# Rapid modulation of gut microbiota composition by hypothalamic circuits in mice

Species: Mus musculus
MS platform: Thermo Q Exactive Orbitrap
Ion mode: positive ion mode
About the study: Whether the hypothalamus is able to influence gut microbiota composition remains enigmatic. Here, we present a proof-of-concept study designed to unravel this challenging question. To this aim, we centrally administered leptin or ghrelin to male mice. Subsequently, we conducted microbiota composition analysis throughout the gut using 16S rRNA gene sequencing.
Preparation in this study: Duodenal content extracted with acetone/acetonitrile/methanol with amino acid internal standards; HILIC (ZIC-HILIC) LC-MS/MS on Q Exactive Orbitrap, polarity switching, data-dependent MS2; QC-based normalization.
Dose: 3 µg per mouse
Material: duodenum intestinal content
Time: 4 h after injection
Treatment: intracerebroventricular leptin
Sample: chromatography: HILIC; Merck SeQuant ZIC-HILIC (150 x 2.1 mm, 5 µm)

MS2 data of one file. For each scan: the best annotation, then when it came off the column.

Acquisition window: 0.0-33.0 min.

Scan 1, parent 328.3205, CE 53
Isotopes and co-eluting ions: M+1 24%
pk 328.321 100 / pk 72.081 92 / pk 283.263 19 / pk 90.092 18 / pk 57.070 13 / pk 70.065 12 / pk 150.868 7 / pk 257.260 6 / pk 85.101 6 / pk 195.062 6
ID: Ion C20H42NO2+, likely [M+H]+ of C20H41NO2; structure open. Class: Fatty Acyls. Retention time: 0.16 min.
Possible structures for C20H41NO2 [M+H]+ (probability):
  2-(dimethylamino)ethyl hexadecanoate, CCCCCCCCCCCCCCCC(=O)OCCN(C)C 16%
  1-(dimethylamino)ethyl hexadecanoate, CCCCCCCCCCCCCCCC(=O)OC(C)N(C)C 9%
  none of these 75%
Fragment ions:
  328.321: precursor
  283.263: C18H35O2+ (C2H7N lost)
  90.092: C4H12NO+
  85.101: C6H13+
  72.081: C4H10N+
  70.065: C4H8N+
  57.070: C4H9+

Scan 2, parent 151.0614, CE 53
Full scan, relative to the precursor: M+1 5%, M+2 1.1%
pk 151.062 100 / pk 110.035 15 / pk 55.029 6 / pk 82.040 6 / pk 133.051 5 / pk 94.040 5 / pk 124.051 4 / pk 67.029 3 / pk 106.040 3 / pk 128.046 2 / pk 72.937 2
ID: Composition C6H7N4O+; not identified further. Class: Imidazopyrimidines. Retention time: 0.82 min.
Fragment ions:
  151.062: precursor
  133.051: C6H5N4+ (H2O lost)
  124.051: C5H6N3O+ (HCN lost)
  110.035: C4H4N3O+ (C2H3N lost)
  106.040: C5H4N3+ (CH3NO lost)
  94.040: C4H4N3+ (C2H3NO lost)
  82.040: C3H4N3+ (C3H3NO lost)
  67.029: C3H3N2+ (C3H4N2O lost)
  55.029: C2H3N2+ (C4H4N2O lost)

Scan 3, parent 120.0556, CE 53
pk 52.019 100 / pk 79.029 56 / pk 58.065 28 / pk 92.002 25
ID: Composition C6H6N3+; not identified further. Retention time: 0.28 min.
Fragment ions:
  79.029: C4H3N2+ (C2H3N lost)
  52.019: C3H2N+ (C3H4N2 lost)

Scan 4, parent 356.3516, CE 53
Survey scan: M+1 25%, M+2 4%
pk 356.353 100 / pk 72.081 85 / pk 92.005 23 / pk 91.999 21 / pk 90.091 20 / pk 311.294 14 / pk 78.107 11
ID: Ion C22H46NO2+, likely [M+H]+ of C22H45NO2; structure open. Class: Fatty Acyls. Retention time: 0.23 min.
Possible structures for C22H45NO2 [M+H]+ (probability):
  2-(dimethylamino)ethyl octadecanoate, CCCCCCCCCCCCCCCCCC(=O)OCCN(C)C 17%
  1-(dimethylamino)ethyl octadecanoate, CCCCCCCCCCCCCCCCCC(=O)OC(C)N(C)C 8%
  none of these 75%
Fragment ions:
  356.353: precursor
  90.091: C4H12NO+
  72.081: C4H10N+

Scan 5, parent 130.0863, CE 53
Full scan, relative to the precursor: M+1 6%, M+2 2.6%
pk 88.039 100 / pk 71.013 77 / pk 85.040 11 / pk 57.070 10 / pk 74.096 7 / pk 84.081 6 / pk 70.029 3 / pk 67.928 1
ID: Ion C6H12NO2+, likely [M+H]+ of C6H11NO2; structure open. Retention time: 0.02 min.
Possible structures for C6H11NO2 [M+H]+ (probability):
  CC(C)NC(=O)C=CO (in silico) 9%
  3-propoxyprop-2-enamide, CCCOC=CC(N)=O 3%
  3-hydroxy-N-propylprop-2-enamide, CCCNC(=O)C=CO 3%
  none of these 85%
Fragment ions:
  88.039: C3H6NO2+ (C3H6 lost)
  84.081: C5H10N+ (CH2O2 lost)
  74.096: C4H12N+ (C2O2 lost)
  71.013: C3H3O2+ (C3H9N lost)
  57.070: C4H9+ (C2H3NO2 lost)

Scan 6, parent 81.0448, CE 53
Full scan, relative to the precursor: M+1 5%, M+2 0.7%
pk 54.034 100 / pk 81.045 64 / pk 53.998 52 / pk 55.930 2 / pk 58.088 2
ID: Composition C4H5N2+; not identified further. Retention time: 0.38 min.
Possible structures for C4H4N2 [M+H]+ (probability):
  Pyrimidine, c1cncnc1 14%
  Pyrazine, c1cnccn1 7%
  Pyridazine, c1ccnnc1 3%
  none of these 76%
Fragment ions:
  81.045: precursor
  54.034: C3H4N+ (HCN lost)

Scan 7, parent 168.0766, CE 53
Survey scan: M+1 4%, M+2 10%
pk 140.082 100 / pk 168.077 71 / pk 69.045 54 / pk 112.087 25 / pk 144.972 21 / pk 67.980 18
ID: Composition C7H10N3O2+; not identified further. Retention time: 0.22 min.
Fragment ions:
  168.077: precursor
  140.082: C6H10N3O+ (CO lost)
  112.087: C5H10N3+ (C2O2 lost)
  69.045: C3H5N2+ (C4H5NO2 lost)

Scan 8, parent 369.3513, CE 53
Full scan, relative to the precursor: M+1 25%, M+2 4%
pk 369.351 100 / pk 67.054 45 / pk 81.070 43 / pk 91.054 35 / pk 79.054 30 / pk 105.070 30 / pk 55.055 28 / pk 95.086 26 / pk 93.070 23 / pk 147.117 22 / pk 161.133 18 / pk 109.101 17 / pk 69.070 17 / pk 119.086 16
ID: Composition C27H45+; not identified further. Retention time: 0.94 min.
Fragment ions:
  369.351: precursor
  161.133: C12H17+
  147.117: C11H15+
  119.086: C9H11+
  109.101: C8H13+
  105.070: C8H9+
  95.086: C7H11+
  93.070: C7H9+
  91.054: C7H7+
  81.070: C6H9+
  79.054: C6H7+
  69.070: C5H9+
  67.054: C5H7+
  55.055: C4H7+

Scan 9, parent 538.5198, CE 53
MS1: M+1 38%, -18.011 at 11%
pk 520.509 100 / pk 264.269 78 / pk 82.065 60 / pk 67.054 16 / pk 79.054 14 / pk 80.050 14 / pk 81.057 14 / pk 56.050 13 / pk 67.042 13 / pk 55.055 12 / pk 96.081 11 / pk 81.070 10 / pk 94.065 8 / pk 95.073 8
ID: ceramide; Cer 18:1;O2/16:0; C34H67NO3; [M+H]+. Double-bond positions are not determined. Retention time: 0.93 min.
Fragment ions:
  520.509: C34H66NO2+ (H2O lost)
  264.269: C18H34N+
  96.081: C6H10N+
  94.065: C6H8N+
  82.065: C5H8N+
  81.070: C6H9+
  80.050: C5H6N+
  79.054: C6H7+
  67.054: C5H7+
  56.050: C3H6N+
  55.055: C4H7+

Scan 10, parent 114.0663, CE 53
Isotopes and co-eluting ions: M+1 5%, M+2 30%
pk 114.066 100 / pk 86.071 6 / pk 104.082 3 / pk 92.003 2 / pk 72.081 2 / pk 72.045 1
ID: Ion C4H8N3O+, likely [M+H]+ of C4H7N3O; structure open. Retention time: 0.01 min.
Possible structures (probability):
  Creatinine, CN1CC(=O)NC1=N as [M+H]+ 18%
  Creatine, CN(CC(=O)O)C(=N)N as [M+H-H2O]+ 14%
  none of these 68%
Fragment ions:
  114.066: precursor
  86.071: C3H8N3+ (CO lost)
  72.045: C3H6NO+ (CH2N2 lost)

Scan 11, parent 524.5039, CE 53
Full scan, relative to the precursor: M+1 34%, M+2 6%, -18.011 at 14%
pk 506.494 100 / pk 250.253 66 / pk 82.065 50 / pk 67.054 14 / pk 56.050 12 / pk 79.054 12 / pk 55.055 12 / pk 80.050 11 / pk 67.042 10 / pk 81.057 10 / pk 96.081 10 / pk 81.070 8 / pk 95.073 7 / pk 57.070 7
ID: Ion C33H66NO3+, likely [M+H]+ of C33H65NO3; structure open. Class: Sphingolipids. Retention time: 0.93 min.
Fragment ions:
  506.494: C33H64NO2+ (H2O lost)
  250.253: C17H32N+
  96.081: C6H10N+
  82.065: C5H8N+
  81.070: C6H9+
  80.050: C5H6N+
  79.054: C6H7+
  67.054: C5H7+
  57.070: C4H9+
  56.050: C3H6N+
  55.055: C4H7+

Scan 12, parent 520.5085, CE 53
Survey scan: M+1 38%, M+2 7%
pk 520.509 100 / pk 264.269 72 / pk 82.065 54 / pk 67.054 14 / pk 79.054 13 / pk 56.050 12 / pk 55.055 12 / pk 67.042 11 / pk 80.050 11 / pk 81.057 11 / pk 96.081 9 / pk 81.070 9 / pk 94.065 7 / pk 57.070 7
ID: Composition C34H66NO2+; not identified further. Class: Sphingolipids. Retention time: 0.93 min.
Fragment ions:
  520.509: precursor
  264.269: C18H34N+
  96.081: C6H10N+
  94.065: C6H8N+
  82.065: C5H8N+
  81.070: C6H9+
  80.050: C5H6N+
  79.054: C6H7+
  67.054: C5H7+
  57.070: C4H9+
  56.050: C3H6N+
  55.055: C4H7+

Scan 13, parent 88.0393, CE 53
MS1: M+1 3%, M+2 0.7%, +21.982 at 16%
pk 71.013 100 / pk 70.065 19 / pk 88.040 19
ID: Composition C3H6NO2+; not identified further. Retention time: 0.06 min.
Fragment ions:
  88.040: precursor
  71.013: C3H3O2+ (NH3 lost)

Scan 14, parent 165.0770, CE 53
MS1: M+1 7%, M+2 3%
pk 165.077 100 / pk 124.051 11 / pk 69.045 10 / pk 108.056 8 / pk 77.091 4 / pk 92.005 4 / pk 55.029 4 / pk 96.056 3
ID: Composition C7H9N4O+; not identified further. Class: Imidazopyrimidines. Retention time: 0.11 min.
Fragment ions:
  165.077: precursor
  124.051: C5H6N3O+ (C2H3N lost)
  108.056: C5H6N3+ (C2H3NO lost)
  96.056: C4H6N3+ (C3H3NO lost)
  69.045: C3H5N2+ (C4H4N2O lost)
  55.029: C2H3N2+

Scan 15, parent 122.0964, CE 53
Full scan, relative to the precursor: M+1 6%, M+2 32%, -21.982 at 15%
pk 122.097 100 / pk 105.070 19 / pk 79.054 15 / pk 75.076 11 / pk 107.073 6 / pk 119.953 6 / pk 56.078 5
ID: Composition C8H12N+; not identified further. Class: Benzene and substituted derivatives. Retention time: 0.17 min.
Fragment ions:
  122.097: precursor
  105.070: C8H9+ (NH3 lost)
  79.054: C6H7+ (C2H5N lost)

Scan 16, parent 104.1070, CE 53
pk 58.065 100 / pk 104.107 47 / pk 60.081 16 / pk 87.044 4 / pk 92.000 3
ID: Composition C5H14NO+; not identified further. Class: Organonitrogen compounds. Retention time: 0.28 min.
Fragment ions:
  104.107: precursor
  60.081: C3H10N+ (C2H4O lost)
  58.065: C3H8N+ (C2H6O lost)

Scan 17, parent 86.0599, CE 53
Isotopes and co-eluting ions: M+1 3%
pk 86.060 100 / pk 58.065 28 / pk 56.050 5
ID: Composition C4H8NO+; not identified further. Retention time: 0.55 min.
Fragment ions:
  86.060: precursor
  58.065: C3H8N+ (CO lost)
  56.050: C3H6N+ (CH2O lost)

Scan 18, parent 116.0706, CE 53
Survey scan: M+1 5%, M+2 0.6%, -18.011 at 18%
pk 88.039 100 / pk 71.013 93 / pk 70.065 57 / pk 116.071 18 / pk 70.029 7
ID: Ion C5H10NO2+, likely [M+H]+ of C5H9NO2; structure open. Retention time: 0.06 min.
Fragment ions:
  116.071: precursor
  88.039: C3H6NO2+ (C2H4 lost)
  71.013: C3H3O2+ (C2H7N lost)
  70.065: C4H8N+ (CH2O2 lost)
  70.029: C3H4NO+ (C2H6O lost)

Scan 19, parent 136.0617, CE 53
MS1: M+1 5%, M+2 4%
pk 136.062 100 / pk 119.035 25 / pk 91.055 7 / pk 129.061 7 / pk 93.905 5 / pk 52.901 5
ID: Composition C5H6N5+; not identified further. Retention time: 0.50 min.
Fragment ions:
  136.062: precursor
  119.035: C5H3N4+ (NH3 lost)

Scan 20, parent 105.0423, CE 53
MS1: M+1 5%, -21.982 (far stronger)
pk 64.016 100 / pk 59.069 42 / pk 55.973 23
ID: Composition C4H6N2Na+; not identified further. This ion alone may not settle the call. Retention time: 0.49 min.
Fragment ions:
  64.016: C2H3NNa+ (C2H3N lost)

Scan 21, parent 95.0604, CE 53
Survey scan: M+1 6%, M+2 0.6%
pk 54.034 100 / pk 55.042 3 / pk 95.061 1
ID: Composition C5H7N2+; not identified further. Retention time: 0.02 min.
Fragment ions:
  95.061: precursor
  54.034: C3H4N+ (C2H3N lost)

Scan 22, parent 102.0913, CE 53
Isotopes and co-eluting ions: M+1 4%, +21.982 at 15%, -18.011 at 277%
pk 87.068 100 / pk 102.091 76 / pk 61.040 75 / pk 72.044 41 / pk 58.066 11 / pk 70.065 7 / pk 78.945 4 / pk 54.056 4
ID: Composition C5H12NO+; not identified further. Retention time: 0.12 min.
Fragment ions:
  102.091: precursor
  72.044: C3H6NO+ (C2H6 lost)
  70.065: C4H8N+ (CH4O lost)
  58.066: C3H8N+ (C2H4O lost)

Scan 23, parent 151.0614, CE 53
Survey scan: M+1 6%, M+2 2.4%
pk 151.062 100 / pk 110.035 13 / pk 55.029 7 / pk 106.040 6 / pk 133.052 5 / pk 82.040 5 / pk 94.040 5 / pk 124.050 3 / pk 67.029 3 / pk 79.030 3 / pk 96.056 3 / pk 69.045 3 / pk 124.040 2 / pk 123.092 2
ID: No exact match. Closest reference: Hypoxanthine, O=c1[nH]cnc2[nH]cnc12 ([M+H]+ 137.0458), shifted by +14.0157 (+CH2). Formula C6H6N4O, [M+H]+. The scaffold is a hypothesis. Retention time: 0.06 min.
Fragment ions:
  151.062: precursor
  133.052: C6H5N4+ (H2O lost)
  124.050: C5H6N3O+ (HCN lost)
  110.035: C4H4N3O+ (C2H3N lost)
  106.040: C5H4N3+ (CH3NO lost)
  96.056: C4H6N3+ (C2HNO lost)
  94.040: C4H4N3+ (C2H3NO lost)
  82.040: C3H4N3+ (C3H3NO lost)
  79.030: C4H3N2+ (C2H4N2O lost)
  69.045: C3H5N2+ (C3H2N2O lost)
  67.029: C3H3N2+ (C3H4N2O lost)
  55.029: C2H3N2+ (C4H4N2O lost)
